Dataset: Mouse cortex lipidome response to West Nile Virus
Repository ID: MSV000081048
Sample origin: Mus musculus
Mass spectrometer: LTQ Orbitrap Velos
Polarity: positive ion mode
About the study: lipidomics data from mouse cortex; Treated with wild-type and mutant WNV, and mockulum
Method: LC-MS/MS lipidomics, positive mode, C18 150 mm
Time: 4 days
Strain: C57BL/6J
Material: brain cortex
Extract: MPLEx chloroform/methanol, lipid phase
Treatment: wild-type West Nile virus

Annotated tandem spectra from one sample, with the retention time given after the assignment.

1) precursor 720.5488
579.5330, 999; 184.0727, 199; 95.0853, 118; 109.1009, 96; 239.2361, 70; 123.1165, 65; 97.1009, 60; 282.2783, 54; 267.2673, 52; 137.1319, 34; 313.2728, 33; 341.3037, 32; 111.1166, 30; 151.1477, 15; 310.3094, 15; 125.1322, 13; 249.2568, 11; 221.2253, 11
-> Ion formula C39H79NO8P+; adduct and structure open. Class: Glycerophospholipids. Observed at 57.79 min.
Peak assignments: m/z 579.5330 C37H71O4+ | m/z 282.2783 C18H36NO+ | m/z 267.2673 C18H35O+ | m/z 239.2361 C16H31O+ | m/z 184.0727 C5H15NO4P+ | m/z 123.1165 C9H15+ | m/z 109.1009 C8H13+ | m/z 97.1009 C7H13+ | m/z 95.0853 C7H11+

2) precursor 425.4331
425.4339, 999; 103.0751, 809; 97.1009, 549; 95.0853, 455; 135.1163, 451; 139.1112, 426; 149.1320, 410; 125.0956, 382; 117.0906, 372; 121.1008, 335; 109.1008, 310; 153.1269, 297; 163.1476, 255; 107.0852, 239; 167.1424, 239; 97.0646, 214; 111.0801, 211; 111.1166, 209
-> Ion formula C28H57O2+; adduct and structure open. Observed at 63.76 min.
Peak assignments: m/z 425.4339 C28H57O2+ (precursor) | m/z 167.1424 C11H19O+ | m/z 163.1476 C12H19+ | m/z 153.1269 C10H17O+ | m/z 149.1320 C11H17+ | m/z 139.1112 C9H15O+ | m/z 135.1163 C10H15+ | m/z 125.0956 C8H13O+ | m/z 121.1008 C9H13+ | m/z 117.0906 C6H13O2+ | m/z 111.1166 C8H15+ | m/z 111.0801 C7H11O+ | m/z 109.1008 C8H13+ | m/z 107.0852 C8H11+ | m/z 103.0751 C5H11O2+ | m/z 97.1009 C7H13+ | m/z 97.0646 C6H9O+ | m/z 95.0853 C7H11+

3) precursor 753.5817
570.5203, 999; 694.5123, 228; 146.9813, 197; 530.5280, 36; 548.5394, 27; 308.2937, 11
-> [M+Na]+ of SM 36:1;O2, C41H83N2O6P. Observed at 54.30 min.
Peak assignments: m/z 694.5123 C38H74NNaO6P+ (loss of C3H9N) | m/z 146.9813 C2H5NaO4P+

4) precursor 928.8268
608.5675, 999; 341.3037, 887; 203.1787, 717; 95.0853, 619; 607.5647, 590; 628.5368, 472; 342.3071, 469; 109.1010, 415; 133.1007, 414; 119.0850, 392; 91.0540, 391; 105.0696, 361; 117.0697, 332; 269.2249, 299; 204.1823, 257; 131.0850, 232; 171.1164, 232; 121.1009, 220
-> Level 3: TG 56:4 | C59H106O6 | [M+NH4]+. Observed at 72.30 min.
Peak assignments: m/z 607.5647 C39H75O4+ | m/z 341.3037 C21H41O3+ | m/z 269.2249 C20H29+ | m/z 203.1787 C15H23+ | m/z 171.1164 C13H15+ | m/z 133.1007 C10H13+ | m/z 131.0850 C10H11+ | m/z 121.1009 C9H13+ | m/z 119.0850 C9H11+ | m/z 117.0697 C9H9+ | m/z 109.1010 C8H13+ | m/z 105.0696 C8H9+ | m/z 95.0853 C7H11+ | m/z 91.0540 C7H7+

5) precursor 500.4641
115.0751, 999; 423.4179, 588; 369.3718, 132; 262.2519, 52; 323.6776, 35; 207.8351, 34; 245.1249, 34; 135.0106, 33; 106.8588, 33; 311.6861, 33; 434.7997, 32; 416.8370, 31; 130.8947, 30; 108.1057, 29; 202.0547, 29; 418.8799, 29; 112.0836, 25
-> Ion formula C30H62NO4+; adduct and structure open. Observed at 60.40 min.
Peak assignments: m/z 423.4179 C28H55O2+ (loss of C2H7NO2) | m/z 369.3718 C24H49O2+ | m/z 262.2519 C18H32N+ | m/z 115.0751 C6H11O2+

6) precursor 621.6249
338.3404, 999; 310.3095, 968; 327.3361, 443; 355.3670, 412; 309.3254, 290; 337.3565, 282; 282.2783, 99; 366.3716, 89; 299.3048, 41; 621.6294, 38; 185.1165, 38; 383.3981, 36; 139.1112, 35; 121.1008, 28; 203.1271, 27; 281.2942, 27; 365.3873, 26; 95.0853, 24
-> Likely formula C40H80N2O2 ([M+H]+, ion C40H81N2O2+). Observed at 64.88 min.
Peak assignments: m/z 621.6294 C40H81N2O2+ (precursor) | m/z 366.3716 C24H48NO+ | m/z 355.3670 C22H47N2O+ | m/z 338.3404 C22H44NO+ | m/z 337.3565 C22H45N2+ | m/z 327.3361 C20H43N2O+ | m/z 310.3095 C20H40NO+ | m/z 309.3254 C20H41N2+ | m/z 299.3048 C18H39N2O+ | m/z 282.2783 C18H36NO+
Candidates for C40H80N2O2 [M+H]+, with the chance of each: CCCCCCCCCCCCCCCCCCCC(=O)NCCNC(=O)CCCCCCCCCCCCCCCCC (in silico), p=21% | none of these, p=79%

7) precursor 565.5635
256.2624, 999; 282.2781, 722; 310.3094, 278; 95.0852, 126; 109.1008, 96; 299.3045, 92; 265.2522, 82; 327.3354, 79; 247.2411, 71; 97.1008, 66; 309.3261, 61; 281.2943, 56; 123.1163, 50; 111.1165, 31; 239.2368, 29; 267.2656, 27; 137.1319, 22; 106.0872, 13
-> Likely formula C36H72N2O2 ([M+H]+, ion C36H73N2O2+). Class: Fatty Acyls. Observed at 62.43 min.
Peak assignments: m/z 327.3354 C20H43N2O+ | m/z 310.3094 C20H40NO+ | m/z 309.3261 C20H41N2+ | m/z 299.3045 C18H39N2O+ | m/z 282.2781 C18H36NO+ | m/z 281.2943 C18H37N2+ | m/z 265.2522 C18H33O+ | m/z 256.2624 C16H34NO+ | m/z 247.2411 C18H31+ | m/z 123.1163 C9H15+ | m/z 109.1008 C8H13+ | m/z 97.1008 C7H13+ | m/z 95.0852 C7H11+
Candidates for C36H72N2O2 [M+H]+, with the chance of each: CCCCCCCCCCCCCCCCCC(=O)NC(C)NC(=O)CCCCCCCCCCCCCCC (in silico), p=17% | N-[1-(hexadecanoylamino)butyl]hexadecanamide, CCCCCCCCCCCCCCCC(=O)NC(CCC)NC(=O)CCCCCCCCCCCCCCC, p=5% | none of these, p=78%

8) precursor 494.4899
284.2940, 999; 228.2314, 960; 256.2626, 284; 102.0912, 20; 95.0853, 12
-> Ion formula C32H64NO2+; adduct and structure open. Observed at 62.07 min.
Peak assignments: m/z 284.2940 C18H38NO+ | m/z 256.2626 C16H34NO+ | m/z 228.2314 C14H30NO+

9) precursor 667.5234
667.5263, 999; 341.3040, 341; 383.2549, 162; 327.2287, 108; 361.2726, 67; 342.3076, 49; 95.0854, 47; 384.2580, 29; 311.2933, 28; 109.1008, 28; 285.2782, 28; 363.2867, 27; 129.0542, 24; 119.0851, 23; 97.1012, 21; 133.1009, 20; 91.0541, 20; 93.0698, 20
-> Best ion formula, uncertain: C41H72NaO5+. Observed at 61.46 min.
Peak assignments: m/z 667.5263 C41H72NaO5+ (precursor) | m/z 383.2549 C23H36NaO3+ | m/z 361.2726 C23H37O3+ | m/z 341.3040 C21H41O3+ | m/z 327.2287 C20H32NaO2+ | m/z 311.2933 C20H39O2+ | m/z 285.2782 C18H37O2+ | m/z 133.1009 C10H13+ | m/z 129.0542 C6H9O3+ | m/z 119.0851 C9H11+ | m/z 109.1008 C8H13+ | m/z 97.1012 C7H13+ | m/z 95.0854 C7H11+ | m/z 93.0698 C7H9+ | m/z 91.0541 C7H7+

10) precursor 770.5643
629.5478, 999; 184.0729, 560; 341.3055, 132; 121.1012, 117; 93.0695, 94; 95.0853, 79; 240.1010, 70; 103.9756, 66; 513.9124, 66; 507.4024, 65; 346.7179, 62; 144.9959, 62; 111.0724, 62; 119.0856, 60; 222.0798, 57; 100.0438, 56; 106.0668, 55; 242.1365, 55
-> Ion formula C43H81NO8P+; adduct and structure open. Class: Glycerophospholipids. Observed at 57.43 min.
Peak assignments: m/z 629.5478 C41H73O4+ | m/z 507.4024 C31H55O5+ | m/z 341.3055 C21H41O3+ | m/z 240.1010 C15H14NO2+ | m/z 184.0729 C5H15NO4P+ | m/z 121.1012 C9H13+ | m/z 119.0856 C9H11+ | m/z 95.0853 C7H11+ | m/z 93.0695 C7H9+

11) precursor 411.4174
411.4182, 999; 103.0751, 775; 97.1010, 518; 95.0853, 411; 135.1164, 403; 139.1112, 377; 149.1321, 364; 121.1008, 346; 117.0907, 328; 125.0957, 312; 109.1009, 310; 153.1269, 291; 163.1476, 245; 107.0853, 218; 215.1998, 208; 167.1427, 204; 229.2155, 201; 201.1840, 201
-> Likely formula C27H54O2 ([M+H]+, ion C27H55O2+). Class: Fatty Acyls. Observed at 62.55 min.
Peak assignments: m/z 411.4182 C27H55O2+ (precursor) | m/z 229.2155 C14H29O2+ | m/z 215.1998 C13H27O2+ | m/z 201.1840 C12H25O2+ | m/z 167.1427 C11H19O+ | m/z 163.1476 C12H19+ | m/z 153.1269 C10H17O+ | m/z 149.1321 C11H17+ | m/z 139.1112 C9H15O+ | m/z 135.1164 C10H15+ | m/z 125.0957 C8H13O+ | m/z 121.1008 C9H13+ | m/z 117.0907 C6H13O2+ | m/z 109.1009 C8H13+ | m/z 107.0853 C8H11+ | m/z 103.0751 C5H11O2+ | m/z 97.1010 C7H13+ | m/z 95.0853 C7H11+
Candidates for C27H54O2 [M+H]+, with the chance of each: Methyl hexacosanoate, CCCCCCCCCCCCCCCCCCCCCCCCCC(=O)OC, p=33% | 3-methylbutyl docosanoate, CCCCCCCCCCCCCCCCCCCCCC(=O)OCCC(C)C, p=3% | none of these, p=64%

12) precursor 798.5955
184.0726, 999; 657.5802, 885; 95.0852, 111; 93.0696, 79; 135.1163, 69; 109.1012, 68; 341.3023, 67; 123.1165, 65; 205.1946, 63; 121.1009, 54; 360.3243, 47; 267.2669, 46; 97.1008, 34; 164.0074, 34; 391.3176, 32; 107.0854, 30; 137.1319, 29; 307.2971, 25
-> Ion formula C45H85NO8P+; adduct and structure open. Observed at 59.93 min.
Peak assignments: m/z 657.5802 C43H77O4+ | m/z 360.3243 C24H42NO+ | m/z 267.2669 C18H35O+ | m/z 205.1946 C15H25+ | m/z 184.0726 C5H15NO4P+ | m/z 135.1163 C10H15+ | m/z 123.1165 C9H15+ | m/z 121.1009 C9H13+ | m/z 109.1012 C8H13+ | m/z 95.0852 C7H11+ | m/z 93.0696 C7H9+

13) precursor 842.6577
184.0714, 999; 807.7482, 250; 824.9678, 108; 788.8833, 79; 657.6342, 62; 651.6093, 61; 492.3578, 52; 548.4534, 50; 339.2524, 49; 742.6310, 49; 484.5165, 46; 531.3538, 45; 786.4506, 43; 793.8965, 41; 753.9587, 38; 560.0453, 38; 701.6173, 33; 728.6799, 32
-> Lipid: PC 40:2 (C48H92NO8P, [M+H]+). Observed at 61.32 min.
Peak assignments: m/z 742.6310 C47H84NO5+ | m/z 657.6342 C41H85O5+ | m/z 339.2524 C20H35O4+

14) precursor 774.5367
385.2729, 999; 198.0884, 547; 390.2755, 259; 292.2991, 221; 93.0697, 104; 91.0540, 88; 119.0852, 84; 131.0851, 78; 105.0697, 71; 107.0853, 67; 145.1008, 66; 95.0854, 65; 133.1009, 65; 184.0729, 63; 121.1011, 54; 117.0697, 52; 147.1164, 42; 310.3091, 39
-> PE O-40:8, C45H76NO7P, [M+H]+ (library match). Observed at 54.24 min.
Peak assignments: m/z 390.2755 C20H41NO4P+ | m/z 385.2729 C25H37O3+ | m/z 310.3091 C20H40NO+ | m/z 292.2991 C20H38N+ | m/z 198.0884 C6H17NO4P+ | m/z 184.0729 C5H15NO4P+ | m/z 147.1164 C11H15+ | m/z 145.1008 C11H13+ | m/z 133.1009 C10H13+ | m/z 131.0851 C10H11+ | m/z 121.1011 C9H13+ | m/z 119.0852 C9H11+ | m/z 117.0697 C9H9+ | m/z 107.0853 C8H11+ | m/z 105.0697 C8H9+ | m/z 95.0854 C7H11+ | m/z 93.0697 C7H9+ | m/z 91.0540 C7H7+

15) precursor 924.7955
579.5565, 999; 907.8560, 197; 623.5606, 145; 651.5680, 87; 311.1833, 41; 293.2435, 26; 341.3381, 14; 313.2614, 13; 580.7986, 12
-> Ion formula C59H106NO6+; adduct and structure open. Class: Glycerolipids. Observed at 71.30 min.
Peak assignments: m/z 651.5680 C44H75O3+ | m/z 623.5606 C39H75O5+ | m/z 311.1833 C17H27O5+

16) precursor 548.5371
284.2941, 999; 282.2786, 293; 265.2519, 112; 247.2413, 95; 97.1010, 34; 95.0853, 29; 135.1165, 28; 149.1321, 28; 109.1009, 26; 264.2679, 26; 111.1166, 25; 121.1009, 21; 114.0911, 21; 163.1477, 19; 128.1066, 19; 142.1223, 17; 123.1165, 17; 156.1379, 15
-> Ion formula C36H70NO2+; adduct and structure open. Class: Fatty Acyls. Observed at 64.54 min.
Peak assignments: m/z 284.2941 C18H38NO+ | m/z 282.2786 C18H36NO+ | m/z 265.2519 C18H33O+ | m/z 247.2413 C18H31+

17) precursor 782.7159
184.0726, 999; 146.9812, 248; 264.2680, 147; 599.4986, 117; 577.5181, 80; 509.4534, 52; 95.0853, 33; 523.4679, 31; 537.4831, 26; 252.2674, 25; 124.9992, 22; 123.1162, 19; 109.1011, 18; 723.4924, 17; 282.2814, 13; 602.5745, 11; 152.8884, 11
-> TG 45:0, C48H92O6, [M+NH4]+ (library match). Observed at 70.10 min.
Peak assignments: m/z 509.4534 C32H61O4+ | m/z 184.0726 C9H12O4+• | m/z 123.1162 C9H15+ | m/z 109.1011 C8H13+ | m/z 95.0853 C7H11+

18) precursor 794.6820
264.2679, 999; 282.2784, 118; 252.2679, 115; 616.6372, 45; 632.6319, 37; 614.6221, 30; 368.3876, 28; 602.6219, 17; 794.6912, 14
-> Likely formula C48H93NO8 ([M+H-H2O]+, ion C48H92NO7+). Class: Sphingolipids. Observed at 63.25 min.
Peak assignments: m/z 794.6912 C48H92NO7+ (precursor) | m/z 616.6372 C42H82NO+ | m/z 282.2784 C18H36NO+ | m/z 264.2679 C18H34N+ | m/z 252.2679 C17H34N+

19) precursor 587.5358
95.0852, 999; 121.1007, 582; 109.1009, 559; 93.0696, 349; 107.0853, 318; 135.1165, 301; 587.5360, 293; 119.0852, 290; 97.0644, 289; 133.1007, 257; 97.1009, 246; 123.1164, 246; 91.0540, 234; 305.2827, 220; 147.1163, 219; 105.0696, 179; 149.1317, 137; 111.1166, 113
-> Best ion formula, uncertain: C39H71O3+. Observed at 57.58 min.
Peak assignments: m/z 587.5360 C39H71O3+ (precursor) | m/z 305.2827 C21H37O+ | m/z 149.1317 C11H17+ | m/z 147.1163 C11H15+ | m/z 135.1165 C10H15+ | m/z 133.1007 C10H13+ | m/z 123.1164 C9H15+ | m/z 121.1007 C9H13+ | m/z 119.0852 C9H11+ | m/z 111.1166 C8H15+ | m/z 109.1009 C8H13+ | m/z 107.0853 C8H11+ | m/z 105.0696 C8H9+ | m/z 97.1009 C7H13+ | m/z 97.0644 C6H9O+ | m/z 95.0852 C7H11+ | m/z 93.0696 C7H9+ | m/z 91.0540 C7H7+

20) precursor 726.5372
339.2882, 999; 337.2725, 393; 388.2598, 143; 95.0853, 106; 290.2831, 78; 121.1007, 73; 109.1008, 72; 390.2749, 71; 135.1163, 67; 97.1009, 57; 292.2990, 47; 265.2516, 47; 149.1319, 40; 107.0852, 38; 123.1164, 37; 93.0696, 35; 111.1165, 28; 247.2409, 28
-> Likely formula C41H76NO7P ([M+H]+, ion C41H77NO7P+). Class: Glycerophospholipids. Observed at 55.54 min.
Peak assignments: m/z 390.2749 C20H41NO4P+ | m/z 388.2598 C20H39NO4P+ | m/z 339.2882 C21H39O3+ | m/z 337.2725 C21H37O3+ | m/z 292.2990 C20H38N+ | m/z 290.2831 C20H36N+ | m/z 265.2516 C18H33O+ | m/z 149.1319 C11H17+ | m/z 135.1163 C10H15+ | m/z 121.1007 C9H13+ | m/z 109.1008 C8H13+ | m/z 97.1009 C7H13+ | m/z 95.0853 C7H11+

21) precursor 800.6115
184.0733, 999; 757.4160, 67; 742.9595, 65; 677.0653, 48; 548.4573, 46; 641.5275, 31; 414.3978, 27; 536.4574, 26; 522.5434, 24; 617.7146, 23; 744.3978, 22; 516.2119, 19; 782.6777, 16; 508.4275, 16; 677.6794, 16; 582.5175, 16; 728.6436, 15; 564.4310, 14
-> Ion formula C45H87NO8P+; adduct and structure open. Observed at 56.47 min.
Peak assignments: m/z 184.0733 C5H15NO4P+

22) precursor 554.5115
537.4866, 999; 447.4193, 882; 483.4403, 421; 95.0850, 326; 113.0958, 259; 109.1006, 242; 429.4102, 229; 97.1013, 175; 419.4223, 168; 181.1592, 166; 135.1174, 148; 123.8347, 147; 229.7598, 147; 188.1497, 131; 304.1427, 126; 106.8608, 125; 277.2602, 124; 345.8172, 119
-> Ion formula C34H68NO4+; adduct and structure open. Observed at 64.97 min.
Peak assignments: m/z 537.4866 C34H65O4+ (loss of NH3) | m/z 483.4403 C30H59O4+ (loss of C4H9N) | m/z 419.4223 C29H55O+ | m/z 135.1174 C10H15+ | m/z 113.0958 C7H13O+ | m/z 109.1006 C8H13+ | m/z 97.1013 C7H13+ | m/z 95.0850 C7H11+
Candidates for C34H64O4 [M+NH4]+, with the chance of each: 2-[(Z)-heptadec-10-enoyl]oxyheptadecanoic acid, CCCCCCC=CCCCCCCCCC(=O)OC(CCCCCCCCCCCCCCC)C(=O)O, p=8% | 2-[(Z)-dodec-5-enoyl]oxydocosanoic acid, CCCCCCC=CCCCC(=O)OC(CCCCCCCCCCCCCCCCCCCC)C(=O)O, p=6% | 2-[(Z)-octadec-9-enoyl]oxyhexadecanoic acid, CCCCCCCCC=CCCCCCCCC(=O)OC(CCCCCCCCCCCCCC)C(=O)O, p=5% | 5-(9Z-hexadecenoyloxy)-octadecanoate, CCCCCCC=CCCCCCCCC(=O)OC(CCCCCCCCCCCCC)CCCC(=O)O, p=5% | 2-[(Z)-tetradec-9-enoyl]oxyicosanoic acid, CCCCC=CCCCCCCCC(=O)OC(CCCCCCCCCCCCCCCCCC)C(=O)O, p=3% | none of these, p=73%

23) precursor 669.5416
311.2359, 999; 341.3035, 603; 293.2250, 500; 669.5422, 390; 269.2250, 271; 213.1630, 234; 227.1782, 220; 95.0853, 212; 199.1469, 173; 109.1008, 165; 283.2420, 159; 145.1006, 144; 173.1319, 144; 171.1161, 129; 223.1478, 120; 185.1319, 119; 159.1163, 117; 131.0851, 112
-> [M+H]+ of DG 18:0_22:6, C43H72O5; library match, given at the level the spectrum supports. Observed at 60.97 min.
Peak assignments: m/z 669.5422 C43H73O5+ (precursor) | m/z 341.3035 C21H41O3+ | m/z 311.2359 C22H31O+ | m/z 293.2250 C22H29+ | m/z 283.2420 C21H31+ | m/z 269.2250 C20H29+ | m/z 227.1782 C17H23+ | m/z 223.1478 C17H19+ | m/z 213.1630 C16H21+ | m/z 199.1469 C15H19+ | m/z 185.1319 C14H17+ | m/z 173.1319 C13H17+ | m/z 171.1161 C13H15+ | m/z 159.1163 C12H15+ | m/z 145.1006 C11H13+ | m/z 131.0851 C10H11+ | m/z 109.1008 C8H13+ | m/z 95.0853 C7H11+

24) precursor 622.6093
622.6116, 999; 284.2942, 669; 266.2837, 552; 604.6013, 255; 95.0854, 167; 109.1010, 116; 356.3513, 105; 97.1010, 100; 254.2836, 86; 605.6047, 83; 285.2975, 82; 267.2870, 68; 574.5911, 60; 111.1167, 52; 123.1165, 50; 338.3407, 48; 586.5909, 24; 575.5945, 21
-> Likely formula C40H79NO3 ([M+H]+, ion C40H80NO3+). Class: Sphingolipids. Observed at 61.39 min.
Peak assignments: m/z 622.6116 C40H80NO3+ (precursor) | m/z 604.6013 C40H78NO2+ (loss of H2O) | m/z 574.5911 C39H76NO+ (loss of CH4O2) | m/z 356.3513 C22H46NO2+ | m/z 338.3407 C22H44NO+ | m/z 284.2942 C18H38NO+ | m/z 266.2837 C18H36N+ | m/z 254.2836 C17H36N+ | m/z 123.1165 C9H15+ | m/z 111.1167 C8H15+ | m/z 109.1010 C8H13+ | m/z 97.1010 C7H13+ | m/z 95.0854 C7H11+

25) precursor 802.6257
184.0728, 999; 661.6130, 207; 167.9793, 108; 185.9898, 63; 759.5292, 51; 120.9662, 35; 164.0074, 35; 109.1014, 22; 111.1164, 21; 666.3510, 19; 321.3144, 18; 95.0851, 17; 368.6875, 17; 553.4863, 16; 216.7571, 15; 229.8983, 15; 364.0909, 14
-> Ion formula C45H89NO8P+; adduct and structure open. Class: Glycerophospholipids. Observed at 63.17 min.
Peak assignments: m/z 661.6130 C43H81O4+ | m/z 184.0728 C5H15NO4P+
